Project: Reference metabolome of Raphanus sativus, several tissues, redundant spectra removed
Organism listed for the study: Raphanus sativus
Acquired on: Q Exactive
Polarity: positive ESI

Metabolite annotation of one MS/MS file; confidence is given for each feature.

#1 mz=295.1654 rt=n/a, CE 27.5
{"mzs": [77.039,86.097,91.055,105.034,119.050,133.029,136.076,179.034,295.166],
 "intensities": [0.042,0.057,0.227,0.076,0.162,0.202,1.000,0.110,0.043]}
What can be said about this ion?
[M+H]+ of C15H22N2O4: H-Tyr-Leu-OH, CC(C)CC(NC(=O)C(N)Cc1ccc(O)cc1)C(=O)O, or an isomer much like it. Likely class: Carboxylic acids and derivatives.
Candidates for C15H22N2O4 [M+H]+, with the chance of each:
- H-Tyr-Leu-OH, CC(C)CC(NC(=O)C(N)Cc1ccc(O)cc1)C(=O)O, p=39%
- H-Tyr-Ile-OH, CCC(C)C(NC(=O)C(N)Cc1ccc(O)cc1)C(=O)O, p=9%
- something else, p=52%
Assigned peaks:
- 295.166 C15H23N2O4+ (precursor)
- 179.034 C9H7O4+
- 136.076 C8H10NO+
- 133.029 C8H5O2+
- 119.050 C8H7O+
- 105.034 C7H5O+
- 91.055 C7H7+
- 86.097 C5H12N+
- 77.039 C6H5+

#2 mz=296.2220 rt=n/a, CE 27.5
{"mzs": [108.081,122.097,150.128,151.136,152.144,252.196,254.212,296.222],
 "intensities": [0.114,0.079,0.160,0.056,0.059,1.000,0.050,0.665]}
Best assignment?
Ion formula C17H30NO3+; adduct and structure open.
Assigned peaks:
- 296.222 C17H30NO3+ (precursor)
- 254.212 C15H28NO2+
- 252.196 C15H26NO2+
- 152.144 C10H18N+
- 150.128 C10H16N+
- 122.097 C8H12N+
- 108.081 C7H10N+

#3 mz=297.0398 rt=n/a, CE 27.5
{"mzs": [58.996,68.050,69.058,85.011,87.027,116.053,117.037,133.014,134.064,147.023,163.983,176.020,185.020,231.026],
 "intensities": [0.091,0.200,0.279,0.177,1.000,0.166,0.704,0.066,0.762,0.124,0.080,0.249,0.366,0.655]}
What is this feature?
No confident match or formula.

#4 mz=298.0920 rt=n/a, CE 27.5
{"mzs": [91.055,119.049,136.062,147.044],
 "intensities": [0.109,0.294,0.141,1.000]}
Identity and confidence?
Ion formula C13H16NO7+; adduct and structure open.
Assigned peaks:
- 147.044 C9H7O2+
- 119.049 C8H7O+
- 91.055 C7H7+

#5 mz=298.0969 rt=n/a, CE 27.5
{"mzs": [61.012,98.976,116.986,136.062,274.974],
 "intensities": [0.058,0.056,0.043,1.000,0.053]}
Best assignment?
Best structure, with high confidence: 5'-methylthioadenosine, CSCC1OC(n2cnc3c(N)ncnc32)C(O)C1O (C11H15N5O3S, [M+H]+).
Candidates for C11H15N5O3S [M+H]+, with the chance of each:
- 5'-methylthioadenosine, CSCC1OC(n2cnc3c(N)ncnc32)C(O)C1O, p=92%
- something else, p=8%
Assigned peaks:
- 136.062 C5H6N5+ protonated adenine
- 61.012 C2H5S+

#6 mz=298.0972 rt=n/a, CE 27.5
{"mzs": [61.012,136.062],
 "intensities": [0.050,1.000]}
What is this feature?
Level 2: 5'-methylthioadenosine | C11H15N5O3S | [M+H]+ | CSCC1OC(n2cnc3c(N)ncnc32)C(O)C1O.
Assigned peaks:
- 136.062 C5H6N5+ protonated adenine
- 61.012 C2H5S+

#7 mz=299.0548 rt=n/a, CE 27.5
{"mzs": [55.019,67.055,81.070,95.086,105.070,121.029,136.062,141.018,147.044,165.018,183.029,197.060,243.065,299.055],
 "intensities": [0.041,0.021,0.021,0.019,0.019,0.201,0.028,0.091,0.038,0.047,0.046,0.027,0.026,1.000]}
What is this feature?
Ion formula C16H11O6+; adduct and structure open.
Assigned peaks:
- 299.055 C16H11O6+ (precursor)
- 197.060 C13H9O2+
- 183.029 C8H7O5+
- 165.018 C8H5O4+
- 147.044 C9H7O2+
- 141.018 C6H5O4+
- 121.029 C7H5O2+
- 55.019 C3H3O+

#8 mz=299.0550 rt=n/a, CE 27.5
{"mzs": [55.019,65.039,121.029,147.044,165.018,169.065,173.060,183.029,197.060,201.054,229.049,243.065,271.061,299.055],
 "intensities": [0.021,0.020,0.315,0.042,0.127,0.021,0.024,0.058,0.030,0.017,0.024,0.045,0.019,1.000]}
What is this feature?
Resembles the [M+H]+ spectrum of 3,6,4'-trihydroxyflavone (O=c1c(O)c(-c2ccc(O)cc2)oc2ccc(O)cc12, m/z 271.0601); the precursor differs by +CO. So [M+H]+ of C16H10O6. Treat the relationship as a lead only.
Assigned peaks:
- 299.055 C16H11O6+ (precursor)
- 271.061 C15H11O5+
- 243.065 C14H11O4+
- 197.060 C13H9O2+
- 169.065 C12H9O+
- 165.018 C8H5O4+
- 121.029 C7H5O2+
- 65.039 C5H5+
- 55.019 C3H3O+

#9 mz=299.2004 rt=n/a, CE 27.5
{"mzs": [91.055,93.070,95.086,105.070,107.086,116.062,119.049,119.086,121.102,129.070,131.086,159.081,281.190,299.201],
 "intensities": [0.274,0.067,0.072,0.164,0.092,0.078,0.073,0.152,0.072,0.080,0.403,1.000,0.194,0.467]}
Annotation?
Ion formula C20H27O2+; adduct and structure open.
Assigned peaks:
- 299.201 C20H27O2+ (precursor)
- 281.190 C20H25O+
- 159.081 C11H11O+
- 131.086 C10H11+
- 129.070 C10H9+
- 121.102 C9H13+
- 119.086 C9H11+
- 119.049 C8H7O+
- 107.086 C8H11+
- 105.070 C8H9+
- 95.086 C7H11+
- 93.070 C7H9+
- 91.055 C7H7+

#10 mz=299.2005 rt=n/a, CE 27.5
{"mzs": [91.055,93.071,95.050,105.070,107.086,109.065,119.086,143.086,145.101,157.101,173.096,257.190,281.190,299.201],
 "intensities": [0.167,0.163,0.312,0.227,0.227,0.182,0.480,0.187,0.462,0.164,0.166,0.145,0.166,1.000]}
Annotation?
Ion formula C20H27O2+; adduct and structure open.
Assigned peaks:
- 299.201 C20H27O2+ (precursor)
- 281.190 C20H25O+
- 257.190 C18H25O+
- 173.096 C12H13O+
- 157.101 C12H13+
- 145.101 C11H13+
- 143.086 C11H11+
- 119.086 C9H11+
- 109.065 C7H9O+
- 107.086 C8H11+
- 105.070 C8H9+
- 95.050 C6H7O+
- 93.071 C7H9+
- 91.055 C7H7+

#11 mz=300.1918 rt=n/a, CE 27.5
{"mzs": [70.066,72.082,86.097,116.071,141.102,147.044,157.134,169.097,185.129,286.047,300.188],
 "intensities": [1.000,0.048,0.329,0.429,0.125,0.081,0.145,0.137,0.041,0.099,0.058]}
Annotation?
Likely formula C14H25N3O4 ([M+H]+, ion C14H26N3O4+).
Candidates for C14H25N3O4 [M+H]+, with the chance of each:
- Ala-Ile-Pro, CCC(C)C(NC(=O)C(C)N)C(=O)N1CCCC1C(=O)O, p=20%
- Ala-Leu-Pro, CC(C)CC(NC(=O)C(C)N)C(=O)N1CCCC1C(=O)O, p=7%
- something else, p=73%
Assigned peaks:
- 185.129 C9H17N2O2+
- 169.097 C8H13N2O2+
- 157.134 C8H17N2O+
- 147.044 C9H7O2+
- 141.102 C7H13N2O+
- 116.071 C5H10NO2+
- 86.097 C5H12N+
- 72.082 C4H10N+
- 70.066 C4H8N+

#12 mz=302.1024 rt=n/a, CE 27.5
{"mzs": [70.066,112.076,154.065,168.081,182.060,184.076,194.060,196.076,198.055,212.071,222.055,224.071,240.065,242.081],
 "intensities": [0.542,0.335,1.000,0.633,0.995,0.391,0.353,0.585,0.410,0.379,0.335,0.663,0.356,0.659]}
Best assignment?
Formula only (level 4): C16H15NO5, [M+H]+.
Assigned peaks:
- 242.081 C14H12NO3+
- 240.065 C14H10NO3+
- 224.071 C14H10NO2+
- 222.055 C14H8NO2+
- 212.071 C13H10NO2+
- 198.055 C12H8NO2+
- 196.076 C13H10NO+
- 194.060 C13H8NO+
- 184.076 C12H10NO+
- 182.060 C12H8NO+
- 168.081 C12H10N+
- 154.065 C11H8N+
- 112.076 C6H10NO+
- 70.066 C4H8N+

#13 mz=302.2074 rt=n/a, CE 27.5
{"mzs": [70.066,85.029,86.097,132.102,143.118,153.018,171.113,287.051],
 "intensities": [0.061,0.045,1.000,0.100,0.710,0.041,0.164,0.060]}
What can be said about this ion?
Likely formula C14H27N3O4 ([M+H]+, ion C14H28N3O4+).
Candidates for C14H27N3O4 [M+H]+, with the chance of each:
- Gly-Ile-Ile, CCC(C)C(NC(=O)C(NC(=O)CN)C(C)CC)C(=O)O, p=17%
- Gly-Leu-Ile, CCC(C)C(NC(=O)C(CC(C)C)NC(=O)CN)C(=O)O, p=5%
- Gly-Ile-Leu, CCC(C)C(NC(=O)CN)C(=O)NC(CC(C)C)C(=O)O, p=4%
- something else, p=74%
Assigned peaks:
- 171.113 C8H15N2O2+
- 153.018 C7H5O4+
- 143.118 C7H15N2O+
- 132.102 C6H14NO2+
- 86.097 C5H12N+
- 85.029 C4H5O2+
- 70.066 C4H8N+

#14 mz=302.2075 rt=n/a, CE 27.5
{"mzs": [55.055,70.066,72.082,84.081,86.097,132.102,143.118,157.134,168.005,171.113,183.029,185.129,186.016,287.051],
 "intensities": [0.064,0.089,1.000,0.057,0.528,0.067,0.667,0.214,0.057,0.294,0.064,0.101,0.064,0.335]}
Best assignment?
Likely formula C14H27N3O4 ([M+H]+, ion C14H28N3O4+).
Candidates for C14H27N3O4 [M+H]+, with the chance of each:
- Ala-Val-Ile, CCC(C)C(NC(=O)C(NC(=O)C(C)N)C(C)C)C(=O)O, p=17%
- Ala-Val-Leu, CC(C)CC(NC(=O)C(NC(=O)C(C)N)C(C)C)C(=O)O, p=12%
- something else, p=71%
Assigned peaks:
- 185.129 C9H17N2O2+
- 171.113 C8H15N2O2+
- 157.134 C8H17N2O+
- 143.118 C7H15N2O+
- 132.102 C6H14NO2+
- 86.097 C5H12N+
- 84.081 C5H10N+
- 72.082 C4H10N+
- 70.066 C4H8N+
- 55.055 C4H7+

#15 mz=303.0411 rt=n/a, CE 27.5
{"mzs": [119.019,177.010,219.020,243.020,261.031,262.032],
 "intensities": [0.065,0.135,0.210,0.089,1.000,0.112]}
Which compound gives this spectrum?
Unknown.

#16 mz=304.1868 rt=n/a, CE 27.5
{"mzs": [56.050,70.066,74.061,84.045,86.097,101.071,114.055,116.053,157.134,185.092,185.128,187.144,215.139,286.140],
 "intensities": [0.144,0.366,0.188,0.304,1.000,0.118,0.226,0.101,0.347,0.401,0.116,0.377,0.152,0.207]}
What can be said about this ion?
Likely formula C13H25N3O5 ([M+H]+, ion C13H26N3O5+).
Candidates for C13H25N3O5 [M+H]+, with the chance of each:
- Ile-Thr-Ala, CCC(C)C(N)C(=O)NC(C(=O)NC(C)C(=O)O)C(C)O, p=45%
- Leu-Thr-Ala, CC(C)CC(N)C(=O)NC(C(=O)NC(C)C(=O)O)C(C)O, p=6%
- something else, p=49%
Assigned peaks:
- 215.139 C10H19N2O3+
- 187.144 C9H19N2O2+
- 185.128 C9H17N2O2+
- 185.092 C8H13N2O3+
- 157.134 C8H17N2O+
- 114.055 C5H8NO2+
- 101.071 C4H9N2O+
- 86.097 C5H12N+
- 84.045 C4H6NO+
- 74.061 C3H8NO+
- 70.066 C4H8N+
- 56.050 C3H6N+

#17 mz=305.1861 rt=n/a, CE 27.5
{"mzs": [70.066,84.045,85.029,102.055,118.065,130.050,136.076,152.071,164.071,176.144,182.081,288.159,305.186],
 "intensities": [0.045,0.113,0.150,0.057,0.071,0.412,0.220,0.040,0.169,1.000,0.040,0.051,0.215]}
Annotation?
Likely formula C17H24N2O3 ([M+H]+, ion C17H25N2O3+). Likely class: Carboxylic acids and derivatives.
Candidates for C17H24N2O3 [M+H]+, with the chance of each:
- NC(CCC(=O)Nc1ccc(C2CCCCC2)cc1)C(=O)O (in silico), p=13%
- something else, p=87%
Assigned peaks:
- 305.186 C17H25N2O3+ (precursor)
- 288.159 C17H22NO3+
- 182.081 C9H12NO3+
- 176.144 C12H18N+
- 164.071 C9H10NO2+
- 152.071 C8H10NO2+
- 136.076 C8H10NO+
- 130.050 C5H8NO3+
- 118.065 C8H8N+
- 102.055 C4H8NO2+
- 85.029 C4H5O2+
- 84.045 C4H6NO+
- 70.066 C4H8N+

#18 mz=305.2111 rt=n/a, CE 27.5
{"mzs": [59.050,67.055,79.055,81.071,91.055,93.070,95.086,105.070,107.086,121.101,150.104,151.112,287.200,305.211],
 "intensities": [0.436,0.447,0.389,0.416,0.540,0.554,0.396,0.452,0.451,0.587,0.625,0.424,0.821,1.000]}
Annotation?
Ion formula C19H29O3+; adduct and structure open.
Assigned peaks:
- 305.211 C19H29O3+ (precursor)
- 287.200 C19H27O2+
- 151.112 C10H15O+
- 150.104 C10H14O+•
- 121.101 C9H13+
- 107.086 C8H11+
- 105.070 C8H9+
- 95.086 C7H11+
- 93.070 C7H9+
- 91.055 C7H7+
- 81.071 C6H9+
- 79.055 C6H7+
- 67.055 C5H7+
- 59.050 C3H7O+

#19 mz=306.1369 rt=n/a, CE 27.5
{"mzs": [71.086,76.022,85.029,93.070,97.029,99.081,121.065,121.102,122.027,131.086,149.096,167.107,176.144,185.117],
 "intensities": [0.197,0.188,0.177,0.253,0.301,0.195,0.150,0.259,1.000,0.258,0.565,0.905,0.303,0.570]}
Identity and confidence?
Likely formula C13H23NO5S ([M+H]+, ion C13H24NO5S+).
Assigned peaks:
- 185.117 C10H17O3+
- 176.144 C12H18N+
- 167.107 C10H15O2+
- 149.096 C10H13O+
- 131.086 C10H11+
- 122.027 C3H8NO2S+
- 121.102 C9H13+
- 121.065 C8H9O+
- 99.081 C6H11O+
- 97.029 C5H5O2+
- 93.070 C7H9+
- 85.029 C4H5O2+
- 76.022 C2H6NS+
- 71.086 C5H11+

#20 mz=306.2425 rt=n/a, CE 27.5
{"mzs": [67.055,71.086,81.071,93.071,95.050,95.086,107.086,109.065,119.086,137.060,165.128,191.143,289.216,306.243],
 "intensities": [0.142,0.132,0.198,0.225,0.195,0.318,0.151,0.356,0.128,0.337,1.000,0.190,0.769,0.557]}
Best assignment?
Tentative composition C19H32NO2+.
Assigned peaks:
- 306.243 C19H32NO2+ (precursor)
- 289.216 C19H29O2+
- 191.143 C13H19O+
- 165.128 C11H17O+
- 137.060 C8H9O2+
- 119.086 C9H11+
- 109.065 C7H9O+
- 107.086 C8H11+
- 95.086 C7H11+
- 95.050 C6H7O+
- 93.071 C7H9+
- 81.071 C6H9+
- 71.086 C5H11+
- 67.055 C5H7+
